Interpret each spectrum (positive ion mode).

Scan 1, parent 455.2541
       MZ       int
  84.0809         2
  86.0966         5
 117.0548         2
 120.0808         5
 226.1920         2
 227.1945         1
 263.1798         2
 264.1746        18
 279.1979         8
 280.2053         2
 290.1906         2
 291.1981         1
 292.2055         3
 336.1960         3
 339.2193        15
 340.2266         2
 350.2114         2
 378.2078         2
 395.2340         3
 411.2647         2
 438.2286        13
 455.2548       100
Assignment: Best ion formula, uncertain: C26H35N2O5+. Observed at 5.7 min.
Peak assignments: 84.0809 = C5H10N+; 86.0966 = C5H12N+; 117.0548 = C5H9O3+; 120.0808 = C8H10N+; 263.1798 = C20H23+; 264.1746 = C19H22N+; 279.1979 = C20H25N+•; 280.2053 = C20H26N+; 290.1906 = C21H24N+; 292.2055 = C21H26N+; 336.1960 = C22H26NO2+; 339.2193 = C22H29NO2+•; 340.2266 = C22H30NO2+; 350.2114 = C23H28NO2+; 378.2078 = C24H28NO3+ loss of C2H7NO2; 395.2340 = C24H31N2O3+ loss of C2H4O2; 411.2647 = C25H35N2O3+ loss of CO2; 438.2286 = C26H32NO5+ loss of NH3; 455.2548 = C26H35N2O5+ (precursor)

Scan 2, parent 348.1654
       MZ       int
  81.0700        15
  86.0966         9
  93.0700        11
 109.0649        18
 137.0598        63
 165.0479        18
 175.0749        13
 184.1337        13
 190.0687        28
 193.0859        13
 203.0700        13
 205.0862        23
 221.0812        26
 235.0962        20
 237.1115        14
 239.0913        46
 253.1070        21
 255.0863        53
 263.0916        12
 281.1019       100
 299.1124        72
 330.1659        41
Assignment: Ion C15H26NO8+, likely [M+NH4]+ of C15H22O8; structure open. Observed at 5.7 min.
Peak assignments: 81.0700 = C6H9+; 93.0700 = C7H9+; 109.0649 = C7H9O+; 137.0598 = C8H9O2+; 175.0749 = C11H11O2+; 184.1337 = C10H18NO2+; 203.0700 = C12H11O3+; 205.0862 = C12H13O3+; 221.0812 = C12H13O4+; 235.0962 = C13H15O4+; 237.1115 = C13H17O4+; 239.0913 = C12H15O5+; 253.1070 = C13H17O5+ loss of C2H9NO3; 255.0863 = C12H15O6+ loss of C3H11NO2; 263.0916 = C14H15O5+ loss of CH11NO3; 281.1019 = C14H17O6+ loss of CH9NO2; 299.1124 = C14H19O7+ loss of CH7NO

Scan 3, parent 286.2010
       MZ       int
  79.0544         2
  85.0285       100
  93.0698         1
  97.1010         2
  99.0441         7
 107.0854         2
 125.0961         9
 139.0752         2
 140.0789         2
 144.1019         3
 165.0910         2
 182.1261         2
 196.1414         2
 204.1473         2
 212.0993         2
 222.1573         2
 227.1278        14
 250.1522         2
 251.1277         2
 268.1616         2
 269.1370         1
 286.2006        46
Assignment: Lipid: CAR 8:1 (C15H27NO4, [M+H]+). Observed at 5.7 min.
Peak assignments: 85.0285 = C4H5O2+; 99.0441 = C5H7O2+; 125.0961 = C8H13O+; 227.1278 = C12H19O4+ loss of C3H9N; 286.2006 = C15H28NO4+ (precursor)

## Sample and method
Source given for the study: environmental samples
Instrument: Q Exactive
Study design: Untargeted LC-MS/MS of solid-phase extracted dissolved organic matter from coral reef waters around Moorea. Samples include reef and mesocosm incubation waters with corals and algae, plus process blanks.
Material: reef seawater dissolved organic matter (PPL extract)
Setting: coral reef, Moorea
Extract: solid-phase extraction (PPL)
Dataset: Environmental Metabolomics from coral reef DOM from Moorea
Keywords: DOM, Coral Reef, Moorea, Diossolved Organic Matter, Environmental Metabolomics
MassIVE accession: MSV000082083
